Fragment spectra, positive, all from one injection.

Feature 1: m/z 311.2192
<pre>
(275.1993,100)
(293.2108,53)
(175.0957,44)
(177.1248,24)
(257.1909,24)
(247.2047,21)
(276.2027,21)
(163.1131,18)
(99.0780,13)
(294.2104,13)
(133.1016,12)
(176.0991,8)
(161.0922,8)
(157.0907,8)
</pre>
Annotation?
Composition C18H31O4+; not identified further. RT = 296 s.
Peaks: 133.1016: C10H13+ | 163.1131: C11H15O+ | 175.0957: C8H15O4+ | 247.2047: C17H27O+ (CH2O2 + H2O lost) | 257.1909: C18H25O+ (3 H2O lost) | 275.1993: C18H27O2+ (2 H2O lost) | 293.2108: C18H29O3+ (H2O lost)

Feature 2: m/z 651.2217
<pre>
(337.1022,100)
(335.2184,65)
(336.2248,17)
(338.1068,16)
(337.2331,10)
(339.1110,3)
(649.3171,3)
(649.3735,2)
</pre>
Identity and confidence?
Composition C36H36NaO10+; not identified further. RT = 307 s

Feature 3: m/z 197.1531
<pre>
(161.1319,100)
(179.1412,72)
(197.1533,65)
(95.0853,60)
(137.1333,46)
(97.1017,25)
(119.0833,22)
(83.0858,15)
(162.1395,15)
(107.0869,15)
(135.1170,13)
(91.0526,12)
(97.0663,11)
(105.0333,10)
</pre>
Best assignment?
Composition C12H21O2+; not identified further. RT = 309 s.
Peaks: 83.0858: C6H11+ | 91.0526: C7H7+ | 95.0853: C7H11+ | 97.0663: C6H9O+ | 97.1017: C7H13+ | 107.0869: C8H11+ (C4H10O2 lost) | 135.1170: C10H15+ (C2H6O2 lost) | 137.1333: C10H17+ (C2H4O2 lost) | 161.1319: C12H17+ (2 H2O lost) | 179.1412: C12H19O+ (H2O lost) | 197.1533: C12H21O2+ (precursor)

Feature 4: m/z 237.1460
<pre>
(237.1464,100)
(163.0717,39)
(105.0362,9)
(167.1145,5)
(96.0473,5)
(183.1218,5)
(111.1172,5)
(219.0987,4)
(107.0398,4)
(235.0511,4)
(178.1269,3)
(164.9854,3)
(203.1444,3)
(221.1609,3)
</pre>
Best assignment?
Likely formula C12H22O3 ([M+Na]+, ion C12H22NaO3+). Another ion of the same compound would help confirm this. RT = 311 s.
Peaks: 111.1172: C8H15+ | 163.0717: C8H12NaO2+ (C4H10O lost) | 237.1464: C12H22NaO3+ (precursor)

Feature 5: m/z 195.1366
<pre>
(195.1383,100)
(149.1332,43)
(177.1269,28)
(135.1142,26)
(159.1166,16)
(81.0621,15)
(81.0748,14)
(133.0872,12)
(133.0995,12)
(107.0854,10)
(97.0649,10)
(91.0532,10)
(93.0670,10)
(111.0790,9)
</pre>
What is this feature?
Composition C12H19O2+; not identified further. Class: Lactones. RT = 321 s.
Peaks: 91.0532: C7H7+ | 97.0649: C6H9O+ (C6H10O lost) | 107.0854: C8H11+ (C4H8O2 lost) | 111.0790: C7H11O+ (C5H8O lost) | 133.0995: C10H13+ (C2H6O2 lost) | 149.1332: C11H17+ (CH2O2 lost) | 159.1166: C12H15+ (2 H2O lost) | 177.1269: C12H17O+ (H2O lost) | 195.1383: C12H19O2+ (precursor)

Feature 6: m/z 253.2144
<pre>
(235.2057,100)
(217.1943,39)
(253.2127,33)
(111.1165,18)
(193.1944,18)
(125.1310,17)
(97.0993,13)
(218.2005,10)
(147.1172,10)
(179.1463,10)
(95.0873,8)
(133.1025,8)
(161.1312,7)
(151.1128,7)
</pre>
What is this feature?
Composition C16H29O2+; not identified further. RT = 332 s.
Peaks: 95.0873: C7H11+ | 111.1165: C8H15+ | 125.1310: C9H17+ | 133.1025: C10H13+ | 151.1128: C10H15O+ | 193.1944: C14H25+ (C2H4O2 lost) | 217.1943: C16H25+ (2 H2O lost) | 235.2057: C16H27O+ (H2O lost)

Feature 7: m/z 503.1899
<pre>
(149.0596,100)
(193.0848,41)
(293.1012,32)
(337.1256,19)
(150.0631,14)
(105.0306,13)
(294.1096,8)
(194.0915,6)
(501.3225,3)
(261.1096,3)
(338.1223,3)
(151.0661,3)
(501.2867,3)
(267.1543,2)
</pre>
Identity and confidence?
Likely formula C26H30O10 ([M+H]+, ion C26H31O10+). RT = 335 s.
Peaks: 149.0596: C9H9O2+ | 193.0848: C11H13O3+ | 293.1012: C15H17O6+
Candidates for C26H30O10 [M+H]+, with the chance of each: O=C(CCC(=O)OCCOCCOC(=O)c1ccccc1)OCCOCCOC(=O)c1ccccc1 (in silico) 0.22 | none of these 0.78

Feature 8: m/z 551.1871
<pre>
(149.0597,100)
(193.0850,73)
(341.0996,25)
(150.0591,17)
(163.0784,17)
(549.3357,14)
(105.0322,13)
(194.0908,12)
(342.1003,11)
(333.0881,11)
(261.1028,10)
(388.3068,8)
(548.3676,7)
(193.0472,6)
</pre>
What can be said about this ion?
Likely formula C30H30O10 ([M+H]+, ion C30H31O10+). Class: Benzene and substituted derivatives. RT = 363 s.
Peaks: 105.0322: C7H5O+ | 149.0597: C9H9O2+ | 193.0850: C11H13O3+ | 341.0996: C19H17O6+
Candidates for C30H30O10 [M+H]+, with the chance of each: O=C(OCCOCCOC(=O)c1ccccc1C(=O)OCCOCCOC(=O)c1ccccc1)c1ccccc1 (in silico) 0.22 | none of these 0.78

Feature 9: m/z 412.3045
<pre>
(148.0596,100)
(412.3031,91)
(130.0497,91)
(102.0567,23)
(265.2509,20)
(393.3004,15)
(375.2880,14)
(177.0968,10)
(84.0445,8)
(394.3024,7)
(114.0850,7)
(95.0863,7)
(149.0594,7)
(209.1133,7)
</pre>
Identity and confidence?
Likely formula C23H41NO5 ([M+H]+, ion C23H42NO5+). Class: Carboxylic acids and derivatives. RT = 399 s.
Peaks: 84.0445: C4H6NO+ | 95.0863: C7H11+ | 102.0567: C4H8NO2+ | 130.0497: C5H8NO3+ | 148.0596: C5H10NO4+ | 149.0594: C9H9O2+ | 265.2509: C18H33O+ | 412.3031: C23H42NO5+ (precursor)

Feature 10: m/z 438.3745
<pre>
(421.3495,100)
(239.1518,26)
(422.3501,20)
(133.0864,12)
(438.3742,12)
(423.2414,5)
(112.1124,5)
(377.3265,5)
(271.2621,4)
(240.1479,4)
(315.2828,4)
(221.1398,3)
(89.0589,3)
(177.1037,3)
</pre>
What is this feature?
Likely formula C23H48O6 ([M+NH4]+, ion C23H52NO6+). RT = 408 s.
Peaks: 377.3265: C21H45O5+ (C2H7NO lost) | 421.3495: C23H49O6+ (NH3 lost) | 438.3742: C23H52NO6+ (precursor)
Candidates for C23H48O6 [M+NH4]+, with the chance of each: 2-[2-[2-[2-(2-tridecoxyethoxy)ethoxy]ethoxy]ethoxy]ethanol, CCCCCCCCCCCCCOCCOCCOCCOCCOCCO 0.37 | CCCCCCCCCCC(C)COCCOCCOCCOCCOCCO (in silico) 0.03 | none of these 0.60

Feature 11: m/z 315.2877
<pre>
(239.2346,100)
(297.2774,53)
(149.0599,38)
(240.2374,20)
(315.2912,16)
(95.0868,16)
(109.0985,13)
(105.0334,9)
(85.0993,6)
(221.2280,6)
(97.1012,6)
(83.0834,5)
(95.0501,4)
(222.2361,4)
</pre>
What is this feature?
Likely formula C19H38O3 ([M+H]+, ion C19H39O3+). Class: Fatty Acyls. RT = 472 s.
Peaks: 95.0501: C6H7O+ | 95.0868: C7H11+ | 97.1012: C7H13+ | 221.2280: C16H29+ (C3H10O3 lost) | 239.2346: C16H31O+ (C3H8O2 lost) | 297.2774: C19H37O2+ (H2O lost) | 315.2912: C19H39O3+ (precursor)
Candidates for C19H38O3 [M+H]+, with the chance of each: 3-hydroxypropyl hexadecanoate, CCCCCCCCCCCCCCCC(=O)OCCCO 0.18 | 2-hydroxypropyl hexadecanoate, CCCCCCCCCCCCCCCC(=O)OCC(C)O 0.05 | none of these 0.77

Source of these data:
Source: Homo sapiens
MS platform: maXis
Preparation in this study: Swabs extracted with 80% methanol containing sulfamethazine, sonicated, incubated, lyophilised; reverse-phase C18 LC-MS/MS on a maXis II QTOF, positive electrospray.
Treatment: decomposition of donor body outdoors
Material: skin swab
Clinical group: deceased
Extract: 80% methanol
Method: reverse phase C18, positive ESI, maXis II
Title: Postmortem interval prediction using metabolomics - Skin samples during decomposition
